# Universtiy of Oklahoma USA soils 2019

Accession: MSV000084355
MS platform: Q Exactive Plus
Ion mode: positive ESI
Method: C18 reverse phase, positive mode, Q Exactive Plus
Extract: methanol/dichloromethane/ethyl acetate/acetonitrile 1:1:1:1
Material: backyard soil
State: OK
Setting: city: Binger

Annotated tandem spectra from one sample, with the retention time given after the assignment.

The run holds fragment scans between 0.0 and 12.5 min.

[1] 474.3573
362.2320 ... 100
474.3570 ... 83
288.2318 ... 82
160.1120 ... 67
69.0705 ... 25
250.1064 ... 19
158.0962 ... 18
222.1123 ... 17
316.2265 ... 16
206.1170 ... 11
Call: Composition C29H48NO4+; not identified further. Estimated probability 0.97. It comes off at 577 s.

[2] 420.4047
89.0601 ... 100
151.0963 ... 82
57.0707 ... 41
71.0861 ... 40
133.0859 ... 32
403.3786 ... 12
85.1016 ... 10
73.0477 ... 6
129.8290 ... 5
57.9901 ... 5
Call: Ion C24H54NO4+, likely [M+NH4]+ of C24H50O4; structure open. Estimated probability 0.98. It comes off at 564 s.
Chance of each structure for C24H50O4 [M+NH4]+: 2-[2-(2-octadecoxyethoxy)ethoxy]ethanol, CCCCCCCCCCCCCCCCCCOCCOCCOCCO 46%; CC(C)CCCCCCCCCCCCCCCOCCOCCOCCO (in silico) 6%; none of these 48%

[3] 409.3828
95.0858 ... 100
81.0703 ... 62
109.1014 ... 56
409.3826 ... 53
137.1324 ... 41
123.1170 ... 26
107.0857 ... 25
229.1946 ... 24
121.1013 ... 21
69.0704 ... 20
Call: Main product ions: 95.0858 C7H11+, 81.0703 C6H9+. Composition C30H49+; not identified further. Estimated probability 1.00. It comes off at 589 s.

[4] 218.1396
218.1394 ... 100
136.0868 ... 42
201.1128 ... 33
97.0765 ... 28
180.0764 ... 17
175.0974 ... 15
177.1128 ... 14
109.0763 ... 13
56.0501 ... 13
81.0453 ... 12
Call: Main product ions: 201.1128 C11H13N4+, 136.0868 C7H10N3+, 97.0765 C5H9N2+. Composition C11H16N5+; not identified further. Estimated probability 0.98. It comes off at 616 s.

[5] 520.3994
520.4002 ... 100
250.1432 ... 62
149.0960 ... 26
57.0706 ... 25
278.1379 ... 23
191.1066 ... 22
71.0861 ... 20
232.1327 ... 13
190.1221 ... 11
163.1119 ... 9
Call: Best ion formula, uncertain: C31H54NO5+. Estimated probability 0.53. It comes off at 568 s.

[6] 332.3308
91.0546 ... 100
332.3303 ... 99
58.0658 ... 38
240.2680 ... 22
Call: Peaks explained: 240.2680 C16H34N+, 91.0546 C7H7+, 58.0658 C3H8N+. Composition C23H42N+; not identified further. Estimated probability 1.00. It comes off at 724 s.

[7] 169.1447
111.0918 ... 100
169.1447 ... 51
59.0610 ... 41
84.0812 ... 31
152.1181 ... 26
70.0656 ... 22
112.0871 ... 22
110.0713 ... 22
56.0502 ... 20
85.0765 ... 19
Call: Composition C8H17N4+; not identified further. Estimated probability 0.98. It comes off at 624 s.

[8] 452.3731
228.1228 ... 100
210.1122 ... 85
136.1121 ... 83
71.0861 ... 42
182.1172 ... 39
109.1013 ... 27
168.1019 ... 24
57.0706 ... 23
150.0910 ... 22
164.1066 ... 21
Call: Peaks explained: 228.1228 C11H18NO4+, 210.1122 C11H16NO3+. Best ion formula, uncertain: C27H50NO4+. Estimated probability 0.76. It comes off at 547 s.

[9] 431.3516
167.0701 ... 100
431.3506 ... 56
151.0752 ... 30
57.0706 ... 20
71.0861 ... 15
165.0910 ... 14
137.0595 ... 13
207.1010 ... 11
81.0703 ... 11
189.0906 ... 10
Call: Composition C28H47O3+; not identified further. Class: Prenol lipids. Estimated probability 0.99. It comes off at 601 s.

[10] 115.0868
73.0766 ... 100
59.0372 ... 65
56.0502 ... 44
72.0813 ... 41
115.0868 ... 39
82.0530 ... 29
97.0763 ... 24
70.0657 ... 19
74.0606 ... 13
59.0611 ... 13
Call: Ion C5H11N2O+, likely [M+H]+ of C5H10N2O; structure open. Estimated probability 0.90. It comes off at 593 s.

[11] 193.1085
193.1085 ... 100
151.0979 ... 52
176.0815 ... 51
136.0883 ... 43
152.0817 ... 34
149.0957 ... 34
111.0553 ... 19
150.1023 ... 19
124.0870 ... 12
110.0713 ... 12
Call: Best ion formula, uncertain: C9H13N4O+. Estimated probability 0.89. It comes off at 722 s.

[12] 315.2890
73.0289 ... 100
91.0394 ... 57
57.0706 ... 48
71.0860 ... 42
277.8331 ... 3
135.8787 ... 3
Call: Ion C19H39O3+, likely [M+H]+ of C19H38O3; structure open. Estimated probability 0.98. It comes off at 546 s.
Chance of each structure for C19H38O3 [M+H]+: hexadecyl 3-hydroxypropanoate, CCCCCCCCCCCCCCCCOC(=O)CCO 21%; hexadecyl 2-hydroxypropanoate, CCCCCCCCCCCCCCCCOC(=O)C(C)O 6%; none of these 73%

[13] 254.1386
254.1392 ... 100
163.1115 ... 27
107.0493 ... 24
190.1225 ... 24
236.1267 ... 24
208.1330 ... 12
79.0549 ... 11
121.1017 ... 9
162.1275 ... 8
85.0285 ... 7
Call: Main product ions: 208.1330 C12H18NO2+, 190.1225 C12H16NO+, 163.1115 C11H15O+, 107.0493 C7H7O+. Composition C13H20NO4+; not identified further. Estimated probability 0.99. It comes off at 546 s.
